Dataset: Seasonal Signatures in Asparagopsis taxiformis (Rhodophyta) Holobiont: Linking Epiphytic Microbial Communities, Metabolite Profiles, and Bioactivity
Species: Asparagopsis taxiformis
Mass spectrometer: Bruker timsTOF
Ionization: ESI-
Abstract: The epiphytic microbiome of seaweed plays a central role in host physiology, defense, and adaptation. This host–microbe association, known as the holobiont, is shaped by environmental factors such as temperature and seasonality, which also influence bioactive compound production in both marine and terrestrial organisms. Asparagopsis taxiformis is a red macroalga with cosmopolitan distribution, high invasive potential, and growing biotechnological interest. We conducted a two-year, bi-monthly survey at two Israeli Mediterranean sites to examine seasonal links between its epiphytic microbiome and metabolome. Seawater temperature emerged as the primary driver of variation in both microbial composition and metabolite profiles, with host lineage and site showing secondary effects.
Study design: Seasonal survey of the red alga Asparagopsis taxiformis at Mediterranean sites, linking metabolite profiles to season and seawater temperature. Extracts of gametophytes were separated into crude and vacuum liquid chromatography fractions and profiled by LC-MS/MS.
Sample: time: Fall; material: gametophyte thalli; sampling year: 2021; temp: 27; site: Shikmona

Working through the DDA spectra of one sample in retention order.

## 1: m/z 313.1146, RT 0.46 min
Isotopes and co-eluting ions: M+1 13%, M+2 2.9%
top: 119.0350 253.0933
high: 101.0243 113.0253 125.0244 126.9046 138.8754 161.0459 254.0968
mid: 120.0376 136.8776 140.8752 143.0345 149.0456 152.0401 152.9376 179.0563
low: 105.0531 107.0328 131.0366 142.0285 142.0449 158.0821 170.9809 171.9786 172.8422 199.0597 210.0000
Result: C11H21O10-; most likely C9H18O8 as [M+CH3COO]-. No structure assigned. Confidence 0.94.
Possible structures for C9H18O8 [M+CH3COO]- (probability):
3-(2,3-dihydroxypropoxy)-6-(hydroxymethyl)oxane-2,4,5-triol, OCC(O)COC1C(O)OC(CO)C(O)C1O: 19%
OCC(O)COC1OC(CO)C(O)C(O)C1O: 12%
2-(alpha-galactosyl)glycerol, OCC(CO)OC1OC(CO)C(O)C(O)C1O: 9%
6-(2,3-dihydroxypropoxymethyl)oxane-2,3,4,5-tetrol, OCC(O)COCC1OC(O)C(O)C(O)C1O: 3%
something else: 57%
Fragment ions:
101.0243 C4H5O3-
113.0253 C5H5O3-
119.0350 C4H7O4- loss of C7H14O6
125.0244 C6H5O3- loss of C5H16O7
143.0345 C6H7O4- loss of C5H14O6
149.0456 C5H9O5- loss of C6H12O5
161.0459 C6H9O5- loss of C5H12O5
179.0563 C6H11O6- loss of C5H10O4
253.0933 C9H17O8- loss of C2H4O2

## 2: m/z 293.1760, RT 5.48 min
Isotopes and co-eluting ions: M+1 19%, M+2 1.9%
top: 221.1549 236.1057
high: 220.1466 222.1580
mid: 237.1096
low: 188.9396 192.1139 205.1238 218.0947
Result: The ion is C17H25O4-. Confidence 1.00.
Fragment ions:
220.1466 C14H20O2-•
221.1549 C14H21O2- loss of C3H4O2
236.1057 C13H16O4-•

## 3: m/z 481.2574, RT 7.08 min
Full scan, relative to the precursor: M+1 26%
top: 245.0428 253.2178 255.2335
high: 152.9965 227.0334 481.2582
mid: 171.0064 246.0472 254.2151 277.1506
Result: [M-H]- of LPG 16:1, C22H43O9P (rule-based lipid annotation).
Fragment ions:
152.9965 C3H6O5P-
171.0064 C3H8O6P-
227.0334 C6H12O7P-
245.0428 C6H14O8P-
253.2178 C16H29O2-
255.2335 C16H31O2-
481.2582 precursor

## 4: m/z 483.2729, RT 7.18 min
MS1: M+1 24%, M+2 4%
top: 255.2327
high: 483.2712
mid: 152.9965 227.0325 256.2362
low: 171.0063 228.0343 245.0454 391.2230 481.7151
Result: Level 3: LPG 16:0 | C22H45O9P | [M-H]-. Branching and the place of the chain on the backbone are not determined.
Fragment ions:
152.9965 C3H6O5P-
227.0325 C6H12O7P-
255.2327 C16H31O2-
483.2712 precursor

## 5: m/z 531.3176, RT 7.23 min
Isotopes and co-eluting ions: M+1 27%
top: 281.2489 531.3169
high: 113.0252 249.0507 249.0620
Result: The ion is C27H47O10-. Confidence 0.96.
Fragment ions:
113.0252 C5H5O3-
249.0620 C9H13O8-
281.2489 C18H33O2-
531.3169 precursor

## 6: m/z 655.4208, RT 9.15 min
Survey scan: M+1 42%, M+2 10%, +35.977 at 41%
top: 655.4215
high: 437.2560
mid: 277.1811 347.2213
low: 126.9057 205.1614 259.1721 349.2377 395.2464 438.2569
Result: C39H59O8-; most likely C39H60O8 as [M-H]-. No structure assigned. Class: Benzene and substituted derivatives. Confidence 0.97.
Possible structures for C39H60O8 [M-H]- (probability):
CC(C)(C)c1cc(CCC(=O)OCC(CO)(CO)COC(=O)CCc2cc(C(C)(C)C)c(O)c(C(C)(C)C)c2)cc(C(C)(C)C)c1O: 60%
something else: 40%
Fragment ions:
277.1811 C17H25O3-
349.2377 C21H33O4-
437.2560 C24H37O7-
655.4215 precursor

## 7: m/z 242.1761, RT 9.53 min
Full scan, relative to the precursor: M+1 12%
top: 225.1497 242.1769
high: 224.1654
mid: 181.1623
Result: C13H24NO3-; most likely C13H25NO3 as [M-H]-. No structure assigned. Class: Fatty Acyls. Confidence 1.00.
Possible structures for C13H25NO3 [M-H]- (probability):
13-amino-13-oxotridecanoic acid, NC(=O)CCCCCCCCCCCC(=O)O (in silico): 17%
something else: 83%
Fragment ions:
224.1654 C13H22NO2- loss of H2O
225.1497 C13H21O3- loss of NH3
242.1769 precursor
